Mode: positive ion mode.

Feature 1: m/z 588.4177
84.081	59	C5H10N+
86.097	464	C5H12N+
170.096	134	C12H12N+
171.104	94
172.112	41	C12H14N+
174.091	258	C11H12NO+
186.092	42	C12H12NO+
202.086	66	C12H12NO2+
234.057	107	C12H12NO2S+
319.147	107
336.173	999	C17H26N3O2S+
337.176	74
Interpretation: C34H58N3O3S+; most likely C34H57N3O3S as [M+H]+. No structure assigned. Class: Naphthalenes. (p = 0.97). RT 42.6 min.
Ranked candidates for C34H57N3O3S [M+H]+: CCCCCCCCCCCCCCCCC(=O)NCCCCCNS(=O)(=O)c1cccc2c(N(C)C)cccc12 (in silico), p=22% | not listed, p=78%

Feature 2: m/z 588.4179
86.097	420	C5H12N+
170.096	116	C12H12N+
171.104	69
174.091	244	C11H12NO+
202.086	56	C12H12NO2+
234.058	95	C12H12NO2S+
319.147	122
336.173	999	C17H26N3O2S+
337.176	74
Interpretation: C34H58N3O3S+; most likely C34H57N3O3S as [M+H]+. No structure assigned. Class: Naphthalenes. (p = 0.97). RT 43.6 min.
Ranked candidates for C34H57N3O3S [M+H]+: CCCCCCCCCCCCCCCCC(=O)NCCCCCNS(=O)(=O)c1cccc2c(N(C)C)cccc12 (in silico), p=22% | not listed, p=78%

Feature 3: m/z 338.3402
57.071	610	C4H9+
69.070	803	C5H9+
71.086	510	C5H11+
81.070	621	C6H9+
83.086	987	C6H11+
95.086	541	C7H11+
97.101	999	C7H13+
109.101	344	C8H13+
111.117	491	C8H15+
114.091	416	C6H12NO+
121.101	350	C9H13+
135.117	480	C10H15+
149.132	398	C11H17+
303.304	346	C22H39+
Interpretation: [M+H]+ of FA 22:1 amide, C22H43NO; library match, given at the level the spectrum supports. Class: fatty acid amide. RT 44.0 min.

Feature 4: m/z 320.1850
57.071	785	C4H9+
71.086	746	C5H11+
79.055	364	C6H7+
113.132	124	C8H17+
123.044	165	C7H7O2+
149.023	251	C8H5O3+
167.034	999	C8H7O4+
168.037	52
261.148	109	C16H21O3+
279.159	645	C16H23O4+
280.162	70
Interpretation: Composition C18H26NO4+; not identified further. Class: Benzene and substituted derivatives. (p = 0.93). RT 44.9 min.

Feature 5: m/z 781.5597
57.071	541	C4H9+
71.086	658	C5H11+
79.055	130	C6H7+
113.133	75	C8H17+
123.044	62	C7H7O2+
167.034	999	C8H7O4+
279.159	767	C16H23O4+
280.162	69
Interpretation: Composition C48H77O8+; not identified further. Class: Benzene and substituted derivatives. (p = 0.98). RT 45.0 min.
Ranked candidates for C24H38O4 [2M+H]+: Bis(2-ethylhexyl) terephthalate, CCCCC(CC)COC(=O)c1ccc(C(=O)OCC(CC)CCCC)cc1, p=30% | bis(2-ethylhexyl) benzene-1,3-dicarboxylate, CCCCC(CC)COC(=O)c1cccc(C(=O)OCC(CC)CCCC)c1, p=18% | dioctyl benzene-1,4-dicarboxylate, CCCCCCCCOC(=O)c1ccc(C(=O)OCCCCCCCC)cc1, p=4% | bis(2-ethyl-4-methylpentyl) benzene-1,4-dicarboxylate, CCC(COC(=O)c1ccc(C(=O)OCC(CC)CC(C)C)cc1)CC(C)C, p=3% | not listed, p=45%

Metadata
Source given for the study: environmental samples
Sample metadata: method: carboxylic derivatization; material: fracking fluid
Title: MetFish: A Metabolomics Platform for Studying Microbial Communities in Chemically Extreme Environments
